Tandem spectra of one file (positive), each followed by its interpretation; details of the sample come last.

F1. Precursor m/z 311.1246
    m/z 84.0448 intensité 15 = C4H6NO+
    m/z 119.0484 intensité 20 = C8H7O+
    m/z 120.0806 intensité 12
    m/z 123.0437 intensité 45 = C7H7O2+
    m/z 136.0758 intensité 100 = C8H10NO+
    m/z 147.0439 intensité 27 = C9H7O2+
    m/z 165.0544 intensité 68 = C9H9O3+
    m/z 182.0807 intensité 15 = C9H12NO3+
    m/z 202.0859 intensité 19 = C12H12NO2+
    m/z 264.1239 intensité 10
Interpretation: Level 3: C14H18N2O6 | [M+H]+ | Glutamyltyrosine or isomer | NC(CCC(=O)NC(Cc1ccc(O)cc1)C(=O)O)C(=O)O. Belongs to Organic acids and derivatives / Carboxylic acids and derivatives. Elutes at 0.5 min.

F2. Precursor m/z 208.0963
    m/z 91.0523 intensité 3
    m/z 93.0702 intensité 4 = C7H9+ (piece *Cc1ccccc1)
    m/z 103.0541 intensité 16 = C8H7+
    m/z 107.0518 intensité 3
    m/z 120.0804 intensité 100 = C8H10N+ phenylalanine immonium
    m/z 121.0834 intensité 11
    m/z 138.1332 intensité 2
Interpretation: Level 2: N-acetylphenylalanine | C11H13NO3 | [M+H]+ | CC(=O)NC(Cc1ccccc1)C(=O)O A positional isomer or stereoisomer could give the same spectrum. Elutes at 3.4 min.

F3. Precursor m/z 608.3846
    m/z 89.0597 intensité 41 = C4H9O2+
    m/z 131.0658 intensité 6
    m/z 133.0853 intensité 100 = C6H13O3+
    m/z 134.0899 intensité 8
    m/z 137.0609 intensité 7
    m/z 177.0558 intensité 19
    m/z 177.1116 intensité 41 = C8H17O4+
    m/z 221.1374 intensité 6 = C10H21O5+
    m/z 591.3568 intensité 18
    m/z 592.3645 intensité 6
Interpretation: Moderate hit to HO-PEG13-OH, OCCOCCOCCOCCOCCOCCOCCOCCOCCOCCOCCOCCOCCO; C26H54O14 as [M+NH4]+. The formula is firmer than the structure. Elutes at 3.9 min.

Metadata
Source given for the study: food metagenome
Instrument: maXis
Run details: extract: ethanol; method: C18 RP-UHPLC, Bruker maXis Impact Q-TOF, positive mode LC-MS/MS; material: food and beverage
Project: Global Foodomics dataset 3500
Tags: food
